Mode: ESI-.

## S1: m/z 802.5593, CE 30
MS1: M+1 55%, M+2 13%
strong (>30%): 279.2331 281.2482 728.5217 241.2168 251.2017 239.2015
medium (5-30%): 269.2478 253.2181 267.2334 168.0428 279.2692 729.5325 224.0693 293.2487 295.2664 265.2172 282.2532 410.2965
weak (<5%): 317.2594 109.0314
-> PC 33:2, C41H78NO8P, [M+CH3COO]-; phosphatidylcholine by its class-specific fragments. Observed at 9.9 min.
Peak formulas, by exact mass: 168.0428 = C4H11NO4P-; 224.0693 = C7H15NO5P-; 239.2015 = C15H27O2-; 241.2168 = C15H29O2-; 251.2017 = C16H27O2-; 253.2181 = C16H29O2-; 265.2172 = C17H29O2-; 267.2334 = C17H31O2-; 269.2478 = C17H33O2-; 279.2331 = C18H31O2-; 279.2692 = C19H35O-; 281.2482 = C18H33O2-; 293.2487 = C19H33O2-; 728.5217 = C40H75NO8P- loss of C3H6O2

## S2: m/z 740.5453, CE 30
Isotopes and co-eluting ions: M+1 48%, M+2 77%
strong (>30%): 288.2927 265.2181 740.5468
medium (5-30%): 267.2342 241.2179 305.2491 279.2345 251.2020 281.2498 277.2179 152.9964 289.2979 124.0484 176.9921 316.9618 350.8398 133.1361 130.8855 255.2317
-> No confident match or formula. Observed at 9.9 min.

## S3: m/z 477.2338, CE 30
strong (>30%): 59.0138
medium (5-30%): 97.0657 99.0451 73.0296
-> Composition C22H37O11-; not identified further. Estimated probability 0.96. Observed at 9.9 min.
Peak formulas, by exact mass: 59.0138 = C2H3O2-; 73.0296 = C3H5O2-; 97.0657 = C6H9O-; 99.0451 = C5H7O2-

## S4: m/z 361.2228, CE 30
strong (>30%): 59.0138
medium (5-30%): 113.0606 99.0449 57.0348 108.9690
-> Composition C18H33O7-; not identified further. Estimated probability 0.99. Observed at 9.9 min.
Peak formulas, by exact mass: 57.0348 = C3H5O-; 59.0138 = C2H3O2-; 99.0449 = C5H7O2-; 113.0606 = C6H9O2-

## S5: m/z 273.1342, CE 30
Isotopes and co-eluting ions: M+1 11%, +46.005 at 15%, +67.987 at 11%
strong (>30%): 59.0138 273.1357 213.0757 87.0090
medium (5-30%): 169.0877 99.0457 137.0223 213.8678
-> Composition C13H21O6-; not identified further. Estimated probability 1.00. Observed at 9.9 min.
Peak formulas, by exact mass: 59.0138 = C2H3O2-; 87.0090 = C3H3O3- loss of C10H18O3; 99.0457 = C5H7O2- loss of C8H14O4; 169.0877 = C9H13O3- loss of C4H8O3; 273.1357 = C13H21O6- precursor

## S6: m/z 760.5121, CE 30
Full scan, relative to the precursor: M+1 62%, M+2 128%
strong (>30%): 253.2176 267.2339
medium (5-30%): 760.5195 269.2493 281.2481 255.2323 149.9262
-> Likely formula C40H76NO10P ([M-H]-, ion C40H75NO10P-). Class: Glycerophospholipids. Estimated probability 0.99. Observed at 9.9 min.
Peak formulas, by exact mass: 253.2176 = C16H29O2-; 255.2323 = C16H31O2-; 267.2339 = C17H31O2-; 269.2493 = C17H33O2-; 281.2481 = C18H33O2-; 760.5195 = C40H75NO10P- precursor

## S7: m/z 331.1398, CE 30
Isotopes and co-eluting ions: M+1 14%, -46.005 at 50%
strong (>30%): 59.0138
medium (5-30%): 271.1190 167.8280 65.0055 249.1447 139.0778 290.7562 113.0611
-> Composition C15H23O8-; not identified further. Estimated probability 0.99. Observed at 9.9 min.
Peak formulas, by exact mass: 59.0138 = C2H3O2-; 113.0611 = C6H9O2-; 271.1190 = C13H19O6- loss of C2H4O2

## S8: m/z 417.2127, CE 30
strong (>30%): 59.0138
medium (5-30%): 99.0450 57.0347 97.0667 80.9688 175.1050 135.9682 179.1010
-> Composition C20H33O9-; not identified further. Estimated probability 0.97. Observed at 9.9 min.
Peak formulas, by exact mass: 57.0347 = C3H5O-; 59.0138 = C2H3O2-; 97.0667 = C6H9O-; 99.0450 = C5H7O2-

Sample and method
Organism: Caenorhabditis elegans
Mass spectrometer: Thermo Orbitrap ID-X Tribrid
This injection: time: day 1 adult; method: negative mode lipidomics, C18; medium: NGM plates with OP50, 51 mM NaCl; genotype: wild type; material: whole worms (day 1 adults); sample source: C.Elegans tissue
Study: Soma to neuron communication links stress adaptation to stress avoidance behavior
